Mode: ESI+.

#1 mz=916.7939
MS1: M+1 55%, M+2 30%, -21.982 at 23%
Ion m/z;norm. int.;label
279.237;0.082;
600.505;0.068;
601.516;0.427;C39H69O4+
601.541;0.109;C36H73O6+
602.505;0.100;
602.529;0.089;
603.524;0.379;C38H69NO4+•
603.550;0.246;
604.543;0.172;C39H72O4+•
617.512;1.000;C39H69O5+
618.504;0.724;
619.519;0.381;C38H69NO5+•
620.527;0.103;C38H70NO5+
863.807;0.055;
865.739;0.067;
899.742;0.109;
900.763;0.061;C56H102NO7+
916.781;0.132;
ID: Composition C57H106NO7+; not identified further. Class: Glycerolipids. Eluted at 7.6 min. Energy setting: 20.

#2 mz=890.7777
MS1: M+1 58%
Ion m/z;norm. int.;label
337.270;0.208;
573.478;0.151;C36H63NO4+•
575.498;0.720;
576.504;0.361;
577.518;0.585;C37H69O4+
578.526;0.247;
591.488;1.000;C36H65NO5+•
591.510;0.754;
592.498;0.816;
593.513;0.321;C37H69O5+
597.492;0.200;
599.496;0.178;
603.532;0.873;C39H71O4+
604.528;0.168;C38H70NO4+
604.554;0.453;C35H74NO6+
617.519;0.274;
621.536;0.182;C38H71NO5+•
857.749;0.154;C54H99NO6+•
ID: Composition C55H104NO7+; not identified further. Class: Glycerolipids. Eluted at 7.6 min. Energy setting: 20.

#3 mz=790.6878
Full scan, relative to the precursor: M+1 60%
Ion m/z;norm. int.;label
121.096;0.065;
163.155;0.072;
491.399;0.199;C30H53NO4+•
491.422;0.146;
492.407;0.095;C30H54NO4+
517.421;0.066;
519.428;0.235;C32H57NO4+•
519.459;0.220;C30H63O6+
520.439;0.095;C32H58NO4+
520.459;0.069;
521.453;0.066;C33H61O4+
547.460;0.111;C34H61NO4+•
547.490;0.060;C32H67O6+
575.509;1.000;
576.507;0.370;
577.525;0.069;
603.519;0.118;C38H69NO4+•
604.490;0.081;C37H66NO5+
ID: Composition C49H92NO6+; not identified further. Class: Glycerolipids. Eluted at 7.6 min. Energy setting: 20.

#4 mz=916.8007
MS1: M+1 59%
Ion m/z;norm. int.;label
246.230;0.081;
263.239;0.138;C18H31O+
339.293;0.166;C24H37N+•
599.502;0.099;C39H67O4+
600.510;0.095;
601.520;0.815;C39H69O4+
602.522;0.334;
603.536;0.481;C39H71O4+
604.536;0.189;
617.491;0.238;
617.515;1.000;C39H69O5+
618.504;0.308;
618.532;0.278;C35H72NO7+
619.531;0.279;C39H71O5+
882.755;0.121;C56H100NO6+
899.754;0.084;
900.729;0.087;
900.760;0.106;C56H102NO7+
ID: Composition C57H106NO7+; not identified further. Class: Glycerolipids. Eluted at 7.6 min. Energy setting: 20.

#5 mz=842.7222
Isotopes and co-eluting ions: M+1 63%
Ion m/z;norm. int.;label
121.100;0.056;
123.120;0.053;
149.129;0.063;
174.123;0.095;
219.196;0.053;C12H27O3+
261.223;0.153;C18H29O+
261.239;0.058;
545.450;0.080;
545.476;0.061;C32H65O6+
547.471;0.399;C35H63O4+
548.470;0.095;C34H62NO4+
548.492;0.074;
571.472;1.000;C37H63O4+
572.480;0.477;C37H64O4+•
573.483;0.174;
574.490;0.121;
825.689;0.127;
842.725;0.208;C53H96NO6+ precursor
ID: Lipid: TG 50:5 (C53H92O6, [M+NH4]+). Eluted at 7.6 min. Energy setting: 20.

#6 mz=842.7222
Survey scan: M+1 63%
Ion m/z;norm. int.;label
107.085;0.038;
121.102;0.038;
135.119;0.078;
237.221;0.065;C16H29O+
261.221;0.133;C18H29O+
311.261;0.040;
317.262;0.041;
545.461;0.062;
547.471;0.487;C35H63O4+
548.475;0.183;
571.471;1.000;C37H63O4+
572.474;0.472;
573.474;0.148;
573.504;0.052;
825.685;0.040;
825.718;0.048;
826.707;0.064;
842.717;0.192;C53H96NO6+ precursor
ID: triacylglycerol; TG 50:5; C53H92O6; [M+NH4]+. Eluted at 7.6 min. Energy setting: 20.

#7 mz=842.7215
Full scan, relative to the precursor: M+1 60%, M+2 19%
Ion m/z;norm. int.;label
109.100;0.045;
121.105;0.053;
135.117;0.059;
149.132;0.056;C11H17+
237.217;0.028;
261.221;0.090;C18H29O+
317.247;0.028;
545.444;0.035;
545.464;0.038;
547.472;0.396;C35H63O4+
548.476;0.126;
549.470;0.031;
571.473;1.000;C37H63O4+
572.473;0.434;
573.479;0.149;
825.691;0.085;
826.697;0.049;C52H92NO6+
842.720;0.159;C53H96NO6+ precursor
ID: triacylglycerol; TG 50:5; C53H92O6; [M+NH4]+. Eluted at 7.6 min. Energy setting: 20.

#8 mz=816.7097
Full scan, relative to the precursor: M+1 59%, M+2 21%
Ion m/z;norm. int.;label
109.099;0.091;
337.270;0.099;
517.419;0.118;
519.433;0.269;
521.452;0.119;
522.456;0.130;
543.445;0.120;
545.453;0.441;
546.446;0.173;
546.472;0.109;C31H64NO6+
547.471;0.118;C35H63O4+
571.467;0.135;
573.492;1.000;
574.495;0.101;
575.478;0.120;
599.503;0.100;C39H67O4+
601.520;0.115;C39H69O4+
816.716;0.104;C51H94NO6+ precursor
ID: Lipid: TG 48:4 (C51H90O6, [M+NH4]+). Eluted at 7.6 min. Energy setting: 20.

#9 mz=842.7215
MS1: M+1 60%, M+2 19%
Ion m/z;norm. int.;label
109.102;0.033;
121.101;0.052;
123.115;0.044;
135.117;0.054;
237.219;0.080;
243.208;0.034;
261.224;0.141;
311.253;0.048;
545.449;0.044;
547.470;0.396;C35H63O4+
548.473;0.163;
571.472;1.000;C37H63O4+
572.475;0.436;
573.463;0.060;
573.484;0.135;C37H65O4+
825.703;0.100;
826.691;0.063;C52H92NO6+
842.718;0.219;C53H96NO6+ precursor
ID: triacylglycerol; TG 50:5; C53H92O6; [M+NH4]+. Eluted at 7.6 min. Energy setting: 20.

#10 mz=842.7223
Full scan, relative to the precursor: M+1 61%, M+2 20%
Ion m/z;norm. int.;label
121.103;0.054;
135.116;0.065;
149.133;0.039;
237.222;0.065;C16H29O+
261.221;0.120;C18H29O+
262.222;0.025;
311.257;0.043;C19H35O3+
317.246;0.050;C21H33O2+
545.452;0.043;
547.471;0.412;C35H63O4+
548.473;0.179;
571.472;1.000;C37H63O4+
572.475;0.442;
573.484;0.115;C37H65O4+
825.665;0.031;
825.703;0.065;
826.709;0.047;
842.722;0.218;C53H96NO6+ precursor
ID: [M+NH4]+ of TG 50:5, C53H92O6 (rule-based lipid annotation). Sum composition; the individual chains are not resolved. Eluted at 7.6 min. Energy setting: 20.

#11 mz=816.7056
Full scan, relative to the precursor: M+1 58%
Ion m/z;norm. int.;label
109.105;0.134;
121.097;0.190;
311.254;0.123;
517.428;0.311;C33H57O4+
519.440;0.521;C33H59O4+
520.437;0.194;C32H58NO4+
521.457;0.247;C33H61O4+
543.432;0.182;C34H57NO4+•
545.458;0.732;C35H61O4+
545.496;0.135;C36H65O3+
546.445;0.289;
546.468;0.247;C35H62O4+•
573.488;1.000;C37H65O4+
574.491;0.583;
575.487;0.232;C36H65NO4+•
576.507;0.287;
601.517;0.504;C39H69O4+
816.699;0.435;C51H94NO6+ precursor
ID: Composition C51H94NO6+; not identified further. Class: Glycerolipids. Eluted at 7.7 min. Energy setting: 20.

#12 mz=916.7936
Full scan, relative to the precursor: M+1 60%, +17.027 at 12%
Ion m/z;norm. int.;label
245.216;0.173;
246.223;0.046;C17H28N+
263.226;0.047;
263.244;0.059;
573.489;0.054;C37H65O4+
575.520;0.060;
599.501;0.055;C39H67O4+
601.522;0.241;C39H69O4+
602.519;0.106;
603.534;0.636;C39H71O4+
603.560;0.263;C39H73NO3+•
604.543;0.319;C39H72O4+•
617.519;0.417;
618.499;0.166;
618.530;0.074;C35H72NO7+
619.530;1.000;C39H71O5+
620.522;0.235;C38H70NO5+
916.804;0.049;C57H106NO7+ precursor
ID: Composition C57H106NO7+; not identified further. Class: Glycerolipids. Eluted at 7.7 min. Energy setting: 20.

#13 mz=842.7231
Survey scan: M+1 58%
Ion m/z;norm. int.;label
109.101;0.028;
121.102;0.060;
135.116;0.054;
149.132;0.034;
237.220;0.061;C16H29O+
243.213;0.026;
261.220;0.141;C18H29O+
311.256;0.028;
545.453;0.061;C35H61O4+
547.471;0.397;C35H63O4+
548.474;0.144;
549.478;0.025;
571.472;1.000;C37H63O4+
572.476;0.393;
573.481;0.128;
825.694;0.081;C53H93O6+
826.704;0.043;
842.723;0.187;C53H96NO6+ precursor
ID: triacylglycerol; TG 50:5; C53H92O6; [M+NH4]+. Eluted at 7.7 min. Energy setting: 20.

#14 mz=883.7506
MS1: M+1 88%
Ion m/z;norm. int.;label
242.263;0.400;
296.239;0.540;C21H30N+
300.879;0.420;
317.236;0.580;C20H31NO2+•
320.258;0.480;C20H34NO2+
372.142;0.680;
523.447;0.360;C31H59N2O4+
547.469;0.400;
571.466;1.000;C32H63N2O6+
645.482;0.600;C38H65N2O6+
659.101;0.400;
825.695;0.400;C53H93O6+
846.702;0.740;
866.028;0.500;
ID: Composition C55H99N2O6+; not identified further. Another ion of the same compound would help confirm this. Eluted at 7.7 min. Energy setting: 20.

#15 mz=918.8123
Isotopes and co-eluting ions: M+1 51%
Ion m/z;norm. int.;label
109.098;0.063;
109.104;0.030;
123.118;0.033;
181.119;0.032;
263.241;0.032;
281.247;0.083;C18H33O2+
575.508;0.032;
576.505;0.034;
592.183;0.058;
602.543;0.042;
603.535;0.723;C39H71O4+
604.538;0.269;
605.550;0.099;C39H73O4+
618.526;0.052;
619.439;0.028;
619.530;1.000;C39H71O5+
620.531;0.357;
621.531;0.069;
ID: Best ion formula, uncertain: C57H108NO7+. Eluted at 7.7 min. Energy setting: 20.

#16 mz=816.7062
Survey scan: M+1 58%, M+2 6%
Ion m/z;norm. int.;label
109.104;0.160;
121.105;0.151;
123.119;0.110;
235.205;0.125;C16H27O+
517.418;0.347;
517.444;0.135;C30H61O6+
518.419;0.174;C32H56NO4+
519.448;0.514;
521.450;0.144;
543.444;0.159;C35H59O4+
545.453;0.427;C35H61O4+
546.459;0.189;
573.486;1.000;C37H65O4+
574.491;0.414;
575.492;0.262;C36H65NO4+•
601.518;0.844;C39H69O4+
602.530;0.397;C39H70O4+•
816.701;0.317;C51H94NO6+ precursor
ID: Composition C51H94NO6+; not identified further. Class: Glycerolipids. Eluted at 7.7 min. Energy setting: 20.

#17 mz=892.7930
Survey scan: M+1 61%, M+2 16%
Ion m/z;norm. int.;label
225.218;0.083;
281.238;0.065;
281.257;0.096;
575.521;0.110;C34H71O6+
577.523;0.629;C37H69O4+
578.515;0.255;C36H68NO4+
578.541;0.068;
592.481;0.060;
593.511;0.547;C37H69O5+
594.518;0.201;
603.543;0.165;
604.546;0.186;C39H72O4+•
619.473;0.077;
619.530;1.000;C39H71O5+
620.516;0.130;
620.547;0.301;C35H74NO7+
621.521;0.085;
892.794;0.127;C55H106NO7+ precursor
ID: Composition C55H106NO7+; not identified further. Class: Glycerolipids. Eluted at 7.7 min. Energy setting: 20.

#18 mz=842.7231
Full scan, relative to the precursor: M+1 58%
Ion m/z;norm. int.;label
107.087;0.033;
109.101;0.029;
121.101;0.050;
135.117;0.063;
237.220;0.054;C16H29O+
243.208;0.028;
261.220;0.134;C18H29O+
311.258;0.035;
545.457;0.061;C35H61O4+
547.471;0.379;C35H63O4+
548.473;0.167;
571.472;1.000;C37H63O4+
572.476;0.400;
573.479;0.105;
807.667;0.029;
825.696;0.082;C53H93O6+
826.698;0.048;C52H92NO6+
842.718;0.221;C53H96NO6+ precursor
ID: [M+NH4]+ of TG 50:5, C53H92O6 (rule-based lipid annotation). Only the total of carbons and double bonds is known. Eluted at 7.7 min. Energy setting: 20.

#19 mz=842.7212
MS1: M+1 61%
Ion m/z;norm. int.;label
109.102;0.033;
121.102;0.076;
135.116;0.077;
237.226;0.058;
243.209;0.034;
261.219;0.159;
311.258;0.038;
545.456;0.068;C35H61O4+
546.458;0.035;
547.471;0.508;C35H63O4+
548.472;0.176;
571.399;0.032;
571.473;1.000;C37H63O4+
572.477;0.487;
573.481;0.158;
825.698;0.126;C53H93O6+
826.697;0.035;
842.724;0.238;C53H96NO6+ precursor
ID: Level 3: TG 50:5 | C53H92O6 | [M+NH4]+. Eluted at 7.7 min. Energy setting: 20.

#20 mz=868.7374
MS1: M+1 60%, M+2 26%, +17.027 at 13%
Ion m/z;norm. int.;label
107.084;0.117;
109.098;0.089;
121.103;0.068;
135.119;0.063;
161.133;0.060;C12H17+
261.220;0.136;C18H29O+
571.470;0.633;C37H63O4+
571.491;0.208;C34H67O6+
572.471;0.313;
573.487;1.000;C37H65O4+
574.463;0.074;
574.489;0.300;
597.490;0.771;C39H65O4+
598.489;0.257;
599.488;0.057;
851.711;0.183;C55H95O6+
852.717;0.165;C55H96O6+•
868.748;0.307;C55H98NO6+ precursor
ID: Composition C55H98NO6+; not identified further. Class: Glycerolipids. Eluted at 7.7 min. Energy setting: 20.

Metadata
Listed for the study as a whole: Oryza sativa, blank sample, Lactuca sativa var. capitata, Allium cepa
Instrument: Waters Xevo G2 Q-Tof
Sample metadata: tissue: fruit storage parenchyma(fruit flesh); organism: Persea americana
Study: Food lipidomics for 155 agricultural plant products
